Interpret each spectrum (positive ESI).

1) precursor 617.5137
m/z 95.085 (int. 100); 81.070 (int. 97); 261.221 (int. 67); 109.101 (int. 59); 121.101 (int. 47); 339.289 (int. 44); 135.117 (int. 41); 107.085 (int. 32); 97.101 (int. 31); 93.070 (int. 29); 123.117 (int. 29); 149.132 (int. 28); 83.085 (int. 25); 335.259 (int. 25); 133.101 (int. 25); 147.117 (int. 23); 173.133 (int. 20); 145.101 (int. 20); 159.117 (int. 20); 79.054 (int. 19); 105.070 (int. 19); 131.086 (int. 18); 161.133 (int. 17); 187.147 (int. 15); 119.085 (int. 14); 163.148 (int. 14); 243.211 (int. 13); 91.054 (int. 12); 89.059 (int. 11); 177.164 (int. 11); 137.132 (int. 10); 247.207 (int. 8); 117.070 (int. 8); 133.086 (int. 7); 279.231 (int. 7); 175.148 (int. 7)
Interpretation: Tentative composition C39H69O5+. tR 15.7 min.
Peak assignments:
79.054 C6H7+
81.070 C6H9+
83.085 C6H11+
91.054 C7H7+
93.070 C7H9+
95.085 C7H11+
97.101 C7H13+
105.070 C8H9+
107.085 C8H11+
109.101 C8H13+
117.070 C9H9+
119.085 C9H11+
121.101 C9H13+
123.117 C9H15+
131.086 C10H11+
133.101 C10H13+
135.117 C10H15+
137.132 C10H17+
145.101 C11H13+
147.117 C11H15+
149.132 C11H17+
159.117 C12H15+
161.133 C12H17+
163.148 C12H19+
173.133 C13H17+
175.148 C13H19+
177.164 C13H21+
187.147 C14H19+
243.211 C18H27+
261.221 C18H29O+
279.231 C18H31O2+
335.259 C21H35O3+
339.289 C21H39O3+

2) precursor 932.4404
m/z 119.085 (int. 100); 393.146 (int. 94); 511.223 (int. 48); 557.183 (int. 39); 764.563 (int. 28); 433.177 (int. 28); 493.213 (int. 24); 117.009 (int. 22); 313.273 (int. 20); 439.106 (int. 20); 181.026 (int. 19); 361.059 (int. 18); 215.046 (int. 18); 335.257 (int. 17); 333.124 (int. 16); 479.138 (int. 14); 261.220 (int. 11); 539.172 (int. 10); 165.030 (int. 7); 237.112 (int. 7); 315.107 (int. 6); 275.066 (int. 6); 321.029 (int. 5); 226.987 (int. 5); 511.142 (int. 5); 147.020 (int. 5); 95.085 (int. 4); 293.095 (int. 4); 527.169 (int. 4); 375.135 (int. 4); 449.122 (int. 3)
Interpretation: Not annotated. tR 15.7 min.

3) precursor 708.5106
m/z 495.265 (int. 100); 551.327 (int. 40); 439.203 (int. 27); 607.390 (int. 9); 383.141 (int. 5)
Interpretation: Not annotated. tR 15.7 min.

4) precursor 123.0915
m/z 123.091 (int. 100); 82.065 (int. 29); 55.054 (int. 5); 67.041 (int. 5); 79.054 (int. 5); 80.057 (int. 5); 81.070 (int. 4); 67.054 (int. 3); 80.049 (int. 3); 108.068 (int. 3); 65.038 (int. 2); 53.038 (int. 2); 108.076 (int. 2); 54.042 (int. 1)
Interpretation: C7H10N2, [M+H]+: 2,3,5-Trimethylpyrazine or an isomer (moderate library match). Cc1cnc(C)c(C)n1. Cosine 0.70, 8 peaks. tR 15.8 min.
Peak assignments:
53.038 C4H5+ (loss of C3H6N2)
55.054 C4H7+ (loss of C3H4N2)
80.049 C5H6N+ (loss of C2H5N)
82.065 C5H8N+ (loss of C2H3N)
123.091 C7H11N2+ precursor

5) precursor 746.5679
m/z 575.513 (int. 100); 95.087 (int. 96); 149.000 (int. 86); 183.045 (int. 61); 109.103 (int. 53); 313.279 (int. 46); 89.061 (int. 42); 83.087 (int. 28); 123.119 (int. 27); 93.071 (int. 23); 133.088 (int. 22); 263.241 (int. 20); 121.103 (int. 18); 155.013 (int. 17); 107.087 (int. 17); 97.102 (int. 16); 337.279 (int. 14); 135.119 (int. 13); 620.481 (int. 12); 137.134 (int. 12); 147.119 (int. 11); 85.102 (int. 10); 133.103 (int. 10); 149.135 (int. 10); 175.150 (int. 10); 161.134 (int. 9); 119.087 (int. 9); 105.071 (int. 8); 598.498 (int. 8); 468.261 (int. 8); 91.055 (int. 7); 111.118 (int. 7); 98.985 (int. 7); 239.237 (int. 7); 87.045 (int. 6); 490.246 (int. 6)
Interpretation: Unknown. tR 15.8 min.

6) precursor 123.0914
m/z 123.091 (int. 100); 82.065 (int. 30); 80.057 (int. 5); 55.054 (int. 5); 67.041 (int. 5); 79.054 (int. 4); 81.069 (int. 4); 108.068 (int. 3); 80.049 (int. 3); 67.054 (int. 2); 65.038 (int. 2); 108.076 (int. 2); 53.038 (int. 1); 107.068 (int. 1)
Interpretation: Tentative: 2,3,5-Trimethylpyrazine (C7H10N2, [M+H]+), Cc1cnc(C)c(C)n1, or a close isomer. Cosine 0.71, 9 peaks. tR 15.8 min.
Peak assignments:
53.038 C4H5+ (loss of C3H6N2)
55.054 C4H7+ (loss of C3H4N2)
80.049 C5H6N+ (loss of C2H5N)
82.065 C5H8N+ (loss of C2H3N)
108.068 C6H8N2+•
123.091 C7H11N2+ precursor

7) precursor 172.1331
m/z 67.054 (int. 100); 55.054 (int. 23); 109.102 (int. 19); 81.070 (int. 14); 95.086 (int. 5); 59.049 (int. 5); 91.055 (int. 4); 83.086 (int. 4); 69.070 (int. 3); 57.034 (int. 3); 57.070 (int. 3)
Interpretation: Composition C9H18NO2+; not identified further. tR 15.9 min.
Peak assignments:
55.054 C4H7+ (loss of C5H11NO2)
59.049 C3H7O+ (loss of C6H11NO)
67.054 C5H7+ (loss of C4H11NO2)
81.070 C6H9+ (loss of C3H9NO2)
95.086 C7H11+ (loss of C2H7NO2)
109.102 C8H13+ (loss of CH5NO2)

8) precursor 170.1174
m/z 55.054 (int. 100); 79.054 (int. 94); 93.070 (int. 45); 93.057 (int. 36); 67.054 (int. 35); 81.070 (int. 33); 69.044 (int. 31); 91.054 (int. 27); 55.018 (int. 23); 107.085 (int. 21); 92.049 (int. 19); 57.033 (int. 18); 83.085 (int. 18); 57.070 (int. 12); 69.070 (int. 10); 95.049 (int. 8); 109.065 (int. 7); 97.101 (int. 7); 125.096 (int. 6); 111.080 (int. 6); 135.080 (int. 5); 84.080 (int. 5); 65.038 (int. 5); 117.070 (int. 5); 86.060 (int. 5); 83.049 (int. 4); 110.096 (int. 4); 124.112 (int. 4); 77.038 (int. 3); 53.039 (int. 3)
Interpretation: Composition C9H16NO2+; not identified further. tR 15.9 min.
Candidates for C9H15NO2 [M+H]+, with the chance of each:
azecane-2,10-dione, O=C1CCCCCCCC(=O)N1: 0.10
other: 0.90
Peak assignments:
55.018 C3H3O+ (loss of C6H13NO)
55.054 C4H7+ (loss of C5H9NO2)
57.033 C3H5O+ (loss of C6H11NO)
57.070 C4H9+ (loss of C5H7NO2)
65.038 C5H5+ (loss of C4H11NO2)
67.054 C5H7+ (loss of C4H9NO2)
69.070 C5H9+ (loss of C4H7NO2)
79.054 C6H7+ (loss of C3H9NO2)
81.070 C6H9+ (loss of C3H7NO2)
83.049 C5H7O+ (loss of C4H9NO)
83.085 C6H11+ (loss of C3H5NO2)
84.080 C5H10N+ (loss of C4H6O2)
86.060 C4H8NO+ (loss of C5H8O)
91.054 C7H7+ (loss of C2H9NO2)
92.049 C6H6N+ (loss of C3H10O2)
93.057 C6H7N+•
93.070 C7H9+ (loss of C2H7NO2)
95.049 C6H7O+ (loss of C3H9NO)
97.101 C7H13+ (loss of C2H3NO2)
107.085 C8H11+ (loss of CH5NO2)
109.065 C7H9O+ (loss of C2H7NO)
111.080 C7H11O+ (loss of C2H5NO)
117.070 C9H9+ (loss of 2 H2O + NH3)
125.096 C8H13O+ (loss of CH3NO)
135.080 C9H11O+ (loss of H2O + NH3)

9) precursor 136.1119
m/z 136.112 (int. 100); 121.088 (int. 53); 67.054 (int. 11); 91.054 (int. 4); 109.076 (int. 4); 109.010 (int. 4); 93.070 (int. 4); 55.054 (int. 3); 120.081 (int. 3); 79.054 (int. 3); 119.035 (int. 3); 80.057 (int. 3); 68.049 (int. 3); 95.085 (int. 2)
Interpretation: Composition C9H14N+; not identified further. tR 15.9 min.
Peak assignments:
55.054 C4H7+ (loss of C5H7N)
67.054 C5H7+ (loss of C4H7N)
68.049 C4H6N+ (loss of C5H8)
79.054 C6H7+ (loss of C3H7N)
91.054 C7H7+ (loss of C2H7N)
93.070 C7H9+ (loss of C2H5N)
120.081 C8H10N+ (loss of CH4)
121.088 C8H11N+•
136.112 C9H14N+ precursor

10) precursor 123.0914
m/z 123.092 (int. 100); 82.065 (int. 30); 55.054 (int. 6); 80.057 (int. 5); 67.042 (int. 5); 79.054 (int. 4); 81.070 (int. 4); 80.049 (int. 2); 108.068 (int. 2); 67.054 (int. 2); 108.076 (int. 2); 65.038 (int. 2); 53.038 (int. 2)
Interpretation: Formula C7H10N2, ion [M+H]+. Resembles 2,3,5-Trimethylpyrazine (Cc1cnc(C)c(C)n1) but not peak for peak; possibly an isomer. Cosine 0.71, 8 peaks. tR 15.9 min.
Peak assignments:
53.038 C4H5+ (loss of C3H6N2)
55.054 C4H7+ (loss of C3H4N2)
80.049 C5H6N+ (loss of C2H5N)
82.065 C5H8N+ (loss of C2H3N)
123.092 C7H11N2+ precursor

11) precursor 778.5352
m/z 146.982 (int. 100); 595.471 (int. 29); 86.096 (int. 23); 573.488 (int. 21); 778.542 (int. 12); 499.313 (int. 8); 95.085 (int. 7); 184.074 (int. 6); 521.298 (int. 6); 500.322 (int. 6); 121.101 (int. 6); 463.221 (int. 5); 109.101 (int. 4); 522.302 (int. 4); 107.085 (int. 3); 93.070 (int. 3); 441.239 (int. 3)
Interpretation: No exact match. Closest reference: PC 34:1 ([M+Na]+ 782.5670), shifted by -4.0313 (-H4). That gives C42H78NO8P ([M+Na]+). Suggests four fewer hydrogens (two more double bonds or rings). The scaffold is a hypothesis. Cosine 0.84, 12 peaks. tR 15.9 min.
Peak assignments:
86.096 C5H12N+
93.070 C7H9+
95.085 C7H11+
107.085 C8H11+
109.101 C8H13+
121.101 C9H13+
146.982 C2H5NaO4P+
441.239 C23H38O6P+
463.221 C23H37NaO6P+
573.488 C37H65O4+
595.471 C39H63O4+ (loss of C3H15NNaO4P)
778.542 C42H78NNaO8P+ precursor

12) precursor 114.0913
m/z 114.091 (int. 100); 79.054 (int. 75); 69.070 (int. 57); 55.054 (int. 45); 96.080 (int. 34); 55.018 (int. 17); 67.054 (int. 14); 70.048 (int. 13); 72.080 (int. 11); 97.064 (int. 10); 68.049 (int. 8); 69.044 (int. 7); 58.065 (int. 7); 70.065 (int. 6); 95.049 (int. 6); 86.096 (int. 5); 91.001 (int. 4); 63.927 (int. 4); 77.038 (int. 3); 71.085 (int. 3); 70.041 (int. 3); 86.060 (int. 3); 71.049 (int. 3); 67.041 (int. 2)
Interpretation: Composition C6H12NO+; not identified further. tR 15.9 min.
Peak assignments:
55.018 C3H3O+ (loss of C3H9N)
55.054 C4H7+ (loss of C2H5NO)
58.065 C3H8N+ (loss of C3H4O)
67.054 C5H7+ (loss of CH5NO)
68.049 C4H6N+ (loss of C2H6O)
69.070 C5H9+ (loss of CH3NO)
70.065 C4H8N+ (loss of C2H4O)
71.085 C5H11+ (loss of HNCO)
72.080 C4H10N+ (loss of C2H2O)
79.054 C6H7+ (loss of H2O + NH3)
86.096 C5H12N+ (loss of CO)
96.080 C6H10N+ (loss of H2O)
97.064 C6H9O+ (loss of NH3)
114.091 C6H12NO+ precursor

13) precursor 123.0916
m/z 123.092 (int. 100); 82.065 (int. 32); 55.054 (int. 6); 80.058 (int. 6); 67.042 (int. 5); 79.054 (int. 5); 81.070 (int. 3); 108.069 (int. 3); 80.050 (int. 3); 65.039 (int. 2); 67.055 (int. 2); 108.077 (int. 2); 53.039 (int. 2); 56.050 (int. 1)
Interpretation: Formula C7H10N2, ion [M+H]+. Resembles 2,3,5-Trimethylpyrazine (Cc1cnc(C)c(C)n1) but not peak for peak; possibly an isomer. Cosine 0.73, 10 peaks. tR 16.0 min.
Peak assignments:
53.039 C4H5+ (loss of C3H6N2)
55.054 C4H7+ (loss of C3H4N2)
56.050 C3H6N+ (loss of C4H5N)
80.050 C5H6N+ (loss of C2H5N)
82.065 C5H8N+ (loss of C2H3N)
123.092 C7H11N2+ precursor

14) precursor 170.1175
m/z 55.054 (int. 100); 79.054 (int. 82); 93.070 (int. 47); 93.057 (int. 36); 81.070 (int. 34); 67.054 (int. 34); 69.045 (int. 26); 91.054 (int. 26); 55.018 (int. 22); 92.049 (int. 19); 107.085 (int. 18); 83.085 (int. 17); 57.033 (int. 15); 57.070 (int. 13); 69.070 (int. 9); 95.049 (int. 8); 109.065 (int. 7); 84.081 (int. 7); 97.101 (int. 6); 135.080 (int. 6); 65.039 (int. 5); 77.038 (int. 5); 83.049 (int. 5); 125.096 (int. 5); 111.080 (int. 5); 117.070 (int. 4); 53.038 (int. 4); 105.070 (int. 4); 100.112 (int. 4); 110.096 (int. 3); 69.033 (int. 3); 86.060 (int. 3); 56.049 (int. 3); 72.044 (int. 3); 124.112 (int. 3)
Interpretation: Composition C9H16NO2+; not identified further. tR 16.0 min.
Candidates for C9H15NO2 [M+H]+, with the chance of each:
azecane-2,10-dione, O=C1CCCCCCCC(=O)N1: 0.10
other: 0.90
Peak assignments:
53.038 C4H5+ (loss of C5H11NO2)
55.018 C3H3O+ (loss of C6H13NO)
55.054 C4H7+ (loss of C5H9NO2)
57.033 C3H5O+ (loss of C6H11NO)
57.070 C4H9+ (loss of C5H7NO2)
65.039 C5H5+ (loss of C4H11NO2)
67.054 C5H7+ (loss of C4H9NO2)
69.070 C5H9+ (loss of C4H7NO2)
77.038 C6H5+ (loss of C3H11NO2)
79.054 C6H7+ (loss of C3H9NO2)
81.070 C6H9+ (loss of C3H7NO2)
83.049 C5H7O+ (loss of C4H9NO)
83.085 C6H11+ (loss of C3H5NO2)
84.081 C5H10N+ (loss of C4H6O2)
91.054 C7H7+ (loss of C2H9NO2)
92.049 C6H6N+ (loss of C3H10O2)
93.057 C6H7N+•
93.070 C7H9+ (loss of C2H7NO2)
95.049 C6H7O+ (loss of C3H9NO)
97.101 C7H13+ (loss of C2H3NO2)
107.085 C8H11+ (loss of CH5NO2)
109.065 C7H9O+ (loss of C2H7NO)
111.080 C7H11O+ (loss of C2H5NO)
117.070 C9H9+ (loss of 2 H2O + NH3)
125.096 C8H13O+ (loss of CH3NO)
135.080 C9H11O+ (loss of H2O + NH3)

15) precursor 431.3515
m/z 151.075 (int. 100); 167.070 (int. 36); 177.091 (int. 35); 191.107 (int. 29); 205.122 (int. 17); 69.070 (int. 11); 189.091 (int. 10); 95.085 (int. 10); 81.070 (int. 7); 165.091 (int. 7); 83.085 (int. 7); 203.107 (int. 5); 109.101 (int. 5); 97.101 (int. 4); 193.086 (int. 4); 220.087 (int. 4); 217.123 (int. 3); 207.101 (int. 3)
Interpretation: Composition C28H47O3+; not identified further. tR 16.0 min.
Peak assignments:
69.070 C5H9+
81.070 C6H9+
83.085 C6H11+
95.085 C7H11+
97.101 C7H13+
109.101 C8H13+
151.075 C9H11O2+
165.091 C10H13O2+
167.070 C9H11O3+
177.091 C11H13O2+
189.091 C12H13O2+
191.107 C12H15O2+
193.086 C11H13O3+
203.107 C13H15O2+
205.122 C13H17O2+

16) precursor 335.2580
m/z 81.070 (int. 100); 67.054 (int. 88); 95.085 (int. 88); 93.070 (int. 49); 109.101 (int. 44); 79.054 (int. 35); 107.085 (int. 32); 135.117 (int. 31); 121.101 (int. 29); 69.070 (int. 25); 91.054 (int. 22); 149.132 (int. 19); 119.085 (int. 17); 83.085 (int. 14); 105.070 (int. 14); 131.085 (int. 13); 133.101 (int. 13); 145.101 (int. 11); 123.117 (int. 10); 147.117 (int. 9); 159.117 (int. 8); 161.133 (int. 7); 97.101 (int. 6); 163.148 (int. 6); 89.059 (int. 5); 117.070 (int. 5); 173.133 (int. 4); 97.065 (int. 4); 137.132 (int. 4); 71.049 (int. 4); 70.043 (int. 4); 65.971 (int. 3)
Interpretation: Composition C21H35O3+; not identified further. tR 16.0 min.
Peak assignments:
67.054 C5H7+
69.070 C5H9+
79.054 C6H7+
81.070 C6H9+
83.085 C6H11+
91.054 C7H7+
93.070 C7H9+
95.085 C7H11+
97.101 C7H13+
105.070 C8H9+
107.085 C8H11+
109.101 C8H13+
117.070 C9H9+
119.085 C9H11+
121.101 C9H13+
123.117 C9H15+
131.085 C10H11+
133.101 C10H13+
135.117 C10H15+
145.101 C11H13+ (loss of C10H22O3)
147.117 C11H15+ (loss of C10H20O3)
149.132 C11H17+ (loss of C10H18O3)
159.117 C12H15+ (loss of C9H20O3)
161.133 C12H17+ (loss of C9H18O3)
163.148 C12H19+ (loss of C9H16O3)
173.133 C13H17+ (loss of C8H18O3)

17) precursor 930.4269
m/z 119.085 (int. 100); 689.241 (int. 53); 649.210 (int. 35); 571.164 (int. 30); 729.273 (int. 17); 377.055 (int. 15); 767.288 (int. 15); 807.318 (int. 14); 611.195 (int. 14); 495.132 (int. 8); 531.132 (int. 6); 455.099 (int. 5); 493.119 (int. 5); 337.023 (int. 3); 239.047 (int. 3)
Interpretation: Not annotated. tR 16.0 min.

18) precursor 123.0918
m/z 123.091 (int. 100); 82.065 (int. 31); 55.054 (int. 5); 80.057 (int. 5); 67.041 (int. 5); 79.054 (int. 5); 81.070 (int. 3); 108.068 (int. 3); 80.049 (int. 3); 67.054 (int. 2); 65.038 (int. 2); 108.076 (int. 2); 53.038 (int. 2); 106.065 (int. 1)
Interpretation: Unknown. tR 16.0 min.

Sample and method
Source: Piper
Instrument: Orbitrap ID-X
Preparation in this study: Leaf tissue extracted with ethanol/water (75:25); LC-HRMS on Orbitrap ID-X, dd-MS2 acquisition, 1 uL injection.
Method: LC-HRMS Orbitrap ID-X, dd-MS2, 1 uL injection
Extract: ethanol/water 75:25
Material: leaf
Dataset: Piper Plants LC-HRMS Screening
MassIVE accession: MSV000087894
